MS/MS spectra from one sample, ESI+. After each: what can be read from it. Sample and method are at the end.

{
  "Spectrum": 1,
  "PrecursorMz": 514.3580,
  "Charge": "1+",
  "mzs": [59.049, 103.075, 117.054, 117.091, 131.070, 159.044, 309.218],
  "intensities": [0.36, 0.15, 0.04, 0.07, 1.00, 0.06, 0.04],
  "assignment": ["C3H7O+", "C5H11O2+", "C5H9O3+", "C6H13O2+", "C6H11O3+", "C10H7O2+", ""]
}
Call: C24H52NO10+; most likely C24H48O10 as [M+NH4]+. No structure assigned. Confidence 0.98. RT = 780 s.
Structure candidates for C24H48O10 [M+NH4]+, most likely first: CC(O)COC(C)COC(C)COC(C)COC(C)COC(C)COC(C)COC(C)C(=O)O (in silico), p=0.16; CC(O)COC(C)COC(C)COC(C)C(=O)OC(C)COC(C)COC(C)COC(C)CO, p=0.08; CC(O)COC(C)COC(C)COC(C)COC(C)COC(C)COC(C)COCCC(=O)O, p=0.04; something else, p=0.72

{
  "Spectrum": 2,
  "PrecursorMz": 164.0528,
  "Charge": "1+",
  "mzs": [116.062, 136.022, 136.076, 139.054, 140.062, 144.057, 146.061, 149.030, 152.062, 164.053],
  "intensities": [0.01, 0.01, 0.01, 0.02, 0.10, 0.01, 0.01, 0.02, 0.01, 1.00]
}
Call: Not annotated. RT = 780 s

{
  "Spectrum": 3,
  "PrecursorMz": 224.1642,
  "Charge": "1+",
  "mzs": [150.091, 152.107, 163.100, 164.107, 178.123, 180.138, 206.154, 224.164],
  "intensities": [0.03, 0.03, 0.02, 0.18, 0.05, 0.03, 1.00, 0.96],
  "assignment": ["", "", "", "C10H14NO+ (loss of C3H8O)", "C11H16NO+ (loss of C2H6O)", "", "C13H20NO+ (loss of H2O)", "C13H22NO2+ precursor"]
}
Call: C13H22NO2+; most likely C13H21NO2 as [M+H]+. No structure assigned. Confidence 0.86. RT = 782 s

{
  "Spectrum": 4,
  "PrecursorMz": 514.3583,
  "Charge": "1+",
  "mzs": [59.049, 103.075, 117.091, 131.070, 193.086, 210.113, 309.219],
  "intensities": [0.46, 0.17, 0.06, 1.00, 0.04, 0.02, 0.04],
  "assignment": ["C3H7O+", "C5H11O2+", "C6H13O2+", "C6H11O3+", "", "", ""]
}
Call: C24H52NO10+; most likely C24H48O10 as [M+NH4]+. No structure assigned. Confidence 0.98. RT = 789 s.
Structure candidates for C24H48O10 [M+NH4]+, most likely first: CC(O)COC(C)COC(C)COC(C)COC(C)COC(C)COC(C)COC(C)C(=O)O (in silico), p=0.16; CC(O)COC(C)COC(C)COC(C)C(=O)OC(C)COC(C)COC(C)COC(C)CO, p=0.08; CC(O)COC(C)COC(C)COC(C)COC(C)COC(C)COC(C)COCCC(=O)O, p=0.04; something else, p=0.72

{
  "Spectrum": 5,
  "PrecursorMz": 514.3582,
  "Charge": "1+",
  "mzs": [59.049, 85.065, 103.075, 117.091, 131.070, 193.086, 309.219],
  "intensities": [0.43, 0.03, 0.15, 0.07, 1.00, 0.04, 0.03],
  "assignment": ["C3H7O+", "", "C5H11O2+", "C6H13O2+", "C6H11O3+", "", ""]
}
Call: C24H52NO10+; most likely C24H48O10 as [M+NH4]+. No structure assigned. Confidence 0.98. RT = 790 s.
Structure candidates for C24H48O10 [M+NH4]+, most likely first: CC(O)COC(C)COC(C)COC(C)COC(C)COC(C)COC(C)COC(C)C(=O)O (in silico), p=0.16; CC(O)COC(C)COC(C)COC(C)C(=O)OC(C)COC(C)COC(C)COC(C)CO, p=0.08; CC(O)COC(C)COC(C)COC(C)COC(C)COC(C)COC(C)COCCC(=O)O, p=0.04; something else, p=0.72

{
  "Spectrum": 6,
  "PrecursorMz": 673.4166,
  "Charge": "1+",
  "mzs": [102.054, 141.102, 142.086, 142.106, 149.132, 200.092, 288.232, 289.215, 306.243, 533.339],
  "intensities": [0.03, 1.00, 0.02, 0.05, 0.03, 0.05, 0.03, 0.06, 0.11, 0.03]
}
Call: Unassigned. RT = 792 s

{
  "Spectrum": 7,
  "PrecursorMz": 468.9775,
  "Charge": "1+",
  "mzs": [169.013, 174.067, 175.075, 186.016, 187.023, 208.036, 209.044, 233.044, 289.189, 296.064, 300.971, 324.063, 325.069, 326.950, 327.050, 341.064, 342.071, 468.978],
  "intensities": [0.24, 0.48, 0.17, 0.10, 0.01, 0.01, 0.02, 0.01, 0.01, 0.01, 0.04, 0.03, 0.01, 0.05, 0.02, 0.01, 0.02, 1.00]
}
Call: No annotation. RT = 792 s

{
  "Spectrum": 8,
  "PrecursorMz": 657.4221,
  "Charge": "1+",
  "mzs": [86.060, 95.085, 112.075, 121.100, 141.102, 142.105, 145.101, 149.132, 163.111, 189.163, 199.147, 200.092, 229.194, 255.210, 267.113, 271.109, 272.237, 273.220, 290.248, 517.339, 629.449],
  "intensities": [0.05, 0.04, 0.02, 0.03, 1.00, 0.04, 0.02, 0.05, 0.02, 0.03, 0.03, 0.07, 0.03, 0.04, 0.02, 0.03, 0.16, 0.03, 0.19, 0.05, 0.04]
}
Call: No annotation. RT = 793 s

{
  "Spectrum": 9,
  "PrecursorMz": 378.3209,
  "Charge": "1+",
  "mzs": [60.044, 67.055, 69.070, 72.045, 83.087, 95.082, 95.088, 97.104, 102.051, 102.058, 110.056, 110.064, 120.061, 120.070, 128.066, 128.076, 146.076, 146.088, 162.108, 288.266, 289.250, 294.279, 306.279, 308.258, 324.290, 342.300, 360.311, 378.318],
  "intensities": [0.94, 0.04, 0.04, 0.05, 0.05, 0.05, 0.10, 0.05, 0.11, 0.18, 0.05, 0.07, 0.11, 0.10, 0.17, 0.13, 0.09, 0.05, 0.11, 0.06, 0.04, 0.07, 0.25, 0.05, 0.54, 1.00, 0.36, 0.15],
  "assignment": ["C2H6NO+", "C5H7+", "C5H9+", "C3H6NO+", "", "", "", "", "", "", "", "", "", "", "", "", "", "", "", "", "", "C19H36NO+ (loss of CH8O4)", "C20H36NO+ (loss of H8O4)", "C19H34NO2+ (loss of CH10O3)", "C20H38NO2+ (loss of 3 H2O)", "C20H40NO3+ (loss of 2 H2O)", "C20H42NO4+ (loss of H2O)", "C20H44NO5+ precursor"]
}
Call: C20H44NO5+; most likely C20H43NO5 as [M+H]+. No structure assigned. Confidence 0.98. RT = 795 s

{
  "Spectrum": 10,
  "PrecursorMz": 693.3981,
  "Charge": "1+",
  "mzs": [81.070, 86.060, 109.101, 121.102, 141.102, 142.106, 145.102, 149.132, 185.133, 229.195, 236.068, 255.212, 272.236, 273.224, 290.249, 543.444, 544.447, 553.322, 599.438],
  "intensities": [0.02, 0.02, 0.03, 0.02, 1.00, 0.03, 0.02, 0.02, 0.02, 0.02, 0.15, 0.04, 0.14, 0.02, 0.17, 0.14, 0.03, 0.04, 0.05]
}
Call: Unassigned. RT = 795 s

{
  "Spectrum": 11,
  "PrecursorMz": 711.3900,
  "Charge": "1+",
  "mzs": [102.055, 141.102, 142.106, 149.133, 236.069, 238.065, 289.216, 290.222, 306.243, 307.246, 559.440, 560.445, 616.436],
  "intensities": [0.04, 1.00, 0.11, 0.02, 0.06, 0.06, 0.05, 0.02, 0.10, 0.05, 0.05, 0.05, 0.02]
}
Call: Unassigned. RT = 796 s

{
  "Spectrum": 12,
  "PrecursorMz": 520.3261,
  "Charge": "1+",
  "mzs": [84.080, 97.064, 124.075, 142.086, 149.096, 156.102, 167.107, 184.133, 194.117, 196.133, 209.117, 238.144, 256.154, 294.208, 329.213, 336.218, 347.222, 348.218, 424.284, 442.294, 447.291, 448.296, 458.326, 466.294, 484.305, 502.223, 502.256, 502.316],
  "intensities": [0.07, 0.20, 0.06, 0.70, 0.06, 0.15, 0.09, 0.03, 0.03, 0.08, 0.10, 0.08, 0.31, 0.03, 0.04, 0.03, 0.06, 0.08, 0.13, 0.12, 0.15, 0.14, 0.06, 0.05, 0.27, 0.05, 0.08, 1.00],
  "assignment": ["C5H10N+", "C6H9O+", "C7H10NO+", "C7H12NO2+", "C10H13O+", "C8H14NO2+", "C10H15O2+", "", "", "C11H18NO2+", "C12H17O3+", "C13H20NO3+", "C13H22NO4+", "", "", "", "C21H31O4+ (loss of C8H15NO3)", "", "C27H38NO3+ (loss of C2H8O4)", "C27H40NO4+ (loss of C2H6O3)", "", "", "C28H44NO4+ (loss of CH2O3)", "C29H40NO4+ (loss of 3 H2O)", "C29H42NO5+ (loss of 2 H2O)", "", "", "C29H44NO6+ (loss of H2O)"]
}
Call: Ion formula C29H46NO7+; adduct and structure open. Confidence 0.93. RT = 818 s

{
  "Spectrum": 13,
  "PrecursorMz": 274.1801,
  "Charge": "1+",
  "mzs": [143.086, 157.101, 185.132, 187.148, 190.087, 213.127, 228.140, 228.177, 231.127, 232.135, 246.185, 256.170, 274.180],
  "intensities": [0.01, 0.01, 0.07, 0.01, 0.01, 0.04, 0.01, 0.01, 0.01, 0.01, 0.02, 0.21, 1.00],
  "assignment": ["", "", "C14H17+ (loss of C3H7NO2)", "C14H19+ (loss of C3H5NO2)", "", "C15H17O+ (loss of C2H7NO)", "", "", "", "", "C16H24NO+ (loss of CO)", "C17H22NO+ (loss of H2O)", "C17H24NO2+ precursor"]
}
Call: Ion formula C17H24NO2+; adduct and structure open. Confidence 0.99. RT = 820 s.
Structure candidates for C17H23NO2 [M+H]+, most likely first: C=C1CCCC2(C)C=C3C(=C(C)C(=O)N3CCO)CC12, p=0.25; something else, p=0.75

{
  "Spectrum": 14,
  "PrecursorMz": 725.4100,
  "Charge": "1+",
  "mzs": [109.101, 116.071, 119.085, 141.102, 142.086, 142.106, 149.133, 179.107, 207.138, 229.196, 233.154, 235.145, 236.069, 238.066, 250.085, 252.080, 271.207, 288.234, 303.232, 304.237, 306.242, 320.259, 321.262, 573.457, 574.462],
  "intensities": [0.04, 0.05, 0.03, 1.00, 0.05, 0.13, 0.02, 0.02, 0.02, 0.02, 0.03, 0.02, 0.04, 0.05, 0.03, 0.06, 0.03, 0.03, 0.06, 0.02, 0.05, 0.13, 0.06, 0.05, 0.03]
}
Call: Unassigned. RT = 824 s

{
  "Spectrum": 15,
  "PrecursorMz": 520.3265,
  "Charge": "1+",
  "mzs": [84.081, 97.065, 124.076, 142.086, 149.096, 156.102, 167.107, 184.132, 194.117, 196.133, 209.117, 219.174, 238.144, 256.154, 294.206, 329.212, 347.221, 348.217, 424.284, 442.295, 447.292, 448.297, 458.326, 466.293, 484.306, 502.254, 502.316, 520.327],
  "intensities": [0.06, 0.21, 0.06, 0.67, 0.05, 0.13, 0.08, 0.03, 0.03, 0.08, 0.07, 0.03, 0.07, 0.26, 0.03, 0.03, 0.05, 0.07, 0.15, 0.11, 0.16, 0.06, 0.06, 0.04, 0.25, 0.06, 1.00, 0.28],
  "assignment": ["C5H10N+", "C6H9O+", "C7H10NO+", "C7H12NO2+", "C10H13O+", "C8H14NO2+", "C10H15O2+", "", "", "C11H18NO2+", "C12H17O3+", "", "C13H20NO3+", "C13H22NO4+", "", "", "C21H31O4+ (loss of C8H15NO3)", "C20H30NO4+ (loss of C9H16O3)", "C27H38NO3+ (loss of C2H8O4)", "C27H40NO4+ (loss of C2H6O3)", "", "", "C28H44NO4+ (loss of CH2O3)", "C29H40NO4+ (loss of 3 H2O)", "C29H42NO5+ (loss of 2 H2O)", "", "C29H44NO6+ (loss of H2O)", "C29H46NO7+ precursor"]
}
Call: Ion formula C29H46NO7+; adduct and structure open. Confidence 0.93. RT = 828 s

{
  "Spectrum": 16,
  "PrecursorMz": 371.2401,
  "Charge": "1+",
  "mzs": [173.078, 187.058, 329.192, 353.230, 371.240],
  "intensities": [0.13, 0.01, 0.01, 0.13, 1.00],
  "assignment": ["C6H14NaO4+ (loss of C12H22O2)", "C6H12NaO5+ (loss of C12H24O)", "", "C18H34NaO5+ (loss of H2O)", "C18H36NaO6+ precursor"]
}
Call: C18H36NaO6+; most likely C18H36O6 as [M+Na]+. No structure assigned. Confidence 0.99. RT = 829 s

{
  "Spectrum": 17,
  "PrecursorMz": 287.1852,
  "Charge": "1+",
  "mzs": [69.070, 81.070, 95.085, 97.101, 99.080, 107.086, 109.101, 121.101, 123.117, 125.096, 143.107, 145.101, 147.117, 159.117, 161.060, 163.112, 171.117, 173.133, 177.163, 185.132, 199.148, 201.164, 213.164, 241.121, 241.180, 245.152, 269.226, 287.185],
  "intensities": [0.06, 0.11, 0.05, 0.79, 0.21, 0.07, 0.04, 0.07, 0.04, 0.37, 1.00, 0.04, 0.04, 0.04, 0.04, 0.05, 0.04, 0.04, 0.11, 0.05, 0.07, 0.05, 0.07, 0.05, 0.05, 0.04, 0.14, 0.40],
  "assignment": ["C5H9+", "C6H9+", "C7H11+ (loss of C8H16O5)", "C7H13+ (loss of C8H14O5)", "C6H11O+ (loss of C9H16O4)", "C8H11+ (loss of C7H16O5)", "C8H13+ (loss of C7H14O5)", "C9H13+ (loss of C6H14O5)", "", "C8H13O+ (loss of C7H14O4)", "C8H15O2+ (loss of C7H12O3)", "C11H13+ (loss of C4H14O5)", "C11H15+ (loss of C4H12O5)", "C12H15+ (loss of C3H12O5)", "", "", "", "C13H17+ (loss of C2H10O5)", "C13H21+ (loss of C2H6O5)", "C14H17+ (loss of CH10O5)", "", "", "", "", "C14H25O3+ (loss of CH2O2)", "", "", "C15H27O5+ precursor"]
}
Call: Ion formula C15H27O5+; adduct and structure open. Confidence 0.98. RT = 832 s

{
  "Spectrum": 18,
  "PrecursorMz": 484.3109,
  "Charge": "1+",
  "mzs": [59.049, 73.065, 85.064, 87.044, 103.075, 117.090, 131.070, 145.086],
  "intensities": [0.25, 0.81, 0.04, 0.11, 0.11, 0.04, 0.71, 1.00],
  "assignment": ["C3H7O+", "C4H9O+", "C5H9O+", "C4H7O2+", "C5H11O2+", "C6H13O2+", "C6H11O3+", "C7H13O3+"]
}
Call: C22H46NO10+; most likely C22H42O10 as [M+NH4]+. No structure assigned. Confidence 0.91. RT = 841 s

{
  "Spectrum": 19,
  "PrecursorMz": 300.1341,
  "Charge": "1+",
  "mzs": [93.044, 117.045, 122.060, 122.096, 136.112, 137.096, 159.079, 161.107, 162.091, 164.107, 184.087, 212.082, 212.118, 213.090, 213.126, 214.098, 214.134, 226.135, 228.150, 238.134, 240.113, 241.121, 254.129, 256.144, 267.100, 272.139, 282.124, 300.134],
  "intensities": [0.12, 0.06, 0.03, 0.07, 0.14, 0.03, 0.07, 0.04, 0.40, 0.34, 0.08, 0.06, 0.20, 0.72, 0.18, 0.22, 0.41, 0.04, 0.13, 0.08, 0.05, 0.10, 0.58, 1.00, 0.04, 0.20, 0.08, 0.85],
  "assignment": ["C5H5N2+", "C7H5N2+ (loss of C9H13NO3)", "", "C8H12N+ (loss of C8H6N2O3)", "C9H14N+ (loss of C7H4N2O3)", "", "", "", "C10H12NO+ (loss of C6H6N2O2)", "C10H14NO+ (loss of C6H4N2O2)", "C11H10N3+ (loss of C5H8O3)", "C12H10N3O+ (loss of C4H8O2)", "C13H14N3+ (loss of C3H4O3)", "C12H11N3O+•", "C13H15N3+•", "C12H12N3O+ (loss of C4H6O2)", "C13H16N3+ (loss of C3H2O3)", "", "C14H18N3+ (loss of C2O3)", "C15H16N3+ (loss of CH2O3)", "C14H14N3O+ (loss of C2H4O2)", "C14H15N3O+•", "C15H16N3O+ (loss of CH2O2)", "C15H18N3O+ (loss of CO2)", "", "C15H18N3O2+ (loss of CO)", "C16H16N3O2+ (loss of H2O)", "C16H18N3O3+ precursor"]
}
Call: C16H18N3O3+; most likely C16H17N3O3 as [M+H]+. No structure assigned. Confidence 0.93. RT = 846 s

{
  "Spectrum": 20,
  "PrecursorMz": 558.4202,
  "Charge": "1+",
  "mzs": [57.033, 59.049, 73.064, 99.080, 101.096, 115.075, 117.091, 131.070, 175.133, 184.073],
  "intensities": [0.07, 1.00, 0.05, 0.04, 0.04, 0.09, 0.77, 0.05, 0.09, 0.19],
  "assignment": ["C3H5O+", "C3H7O+", "C4H9O+", "", "C6H13O+", "C6H11O2+", "C6H13O2+", "C6H11O3+", "C9H19O3+", "C9H12O4+•"]
}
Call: C27H56O10, seen as [M+NH4]+; assigned to PPG (9), CC(O)COC(C)COC(C)COC(C)COC(C)COC(C)COC(C)COC(C)COC(C)CO. Likely class: Organooxygen compounds. Confidence 0.96. RT = 848 s.
Structure candidates for C27H56O10 [M+NH4]+, most likely first: PPG (9), CC(O)COC(C)COC(C)COC(C)COC(C)COC(C)COC(C)COC(C)COC(C)CO, p=0.96; something else, p=0.04

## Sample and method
Source given for the study: environmental samples
Mass spectrometer: Q Exactive
Preparation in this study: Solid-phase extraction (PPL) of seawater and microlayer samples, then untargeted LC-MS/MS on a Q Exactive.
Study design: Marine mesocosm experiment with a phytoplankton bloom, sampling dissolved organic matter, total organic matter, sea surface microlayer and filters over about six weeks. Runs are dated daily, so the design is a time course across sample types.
Extract: solid-phase extraction (PPL)
Material: total organic matter
Setting: seaspray mesocosm
Project: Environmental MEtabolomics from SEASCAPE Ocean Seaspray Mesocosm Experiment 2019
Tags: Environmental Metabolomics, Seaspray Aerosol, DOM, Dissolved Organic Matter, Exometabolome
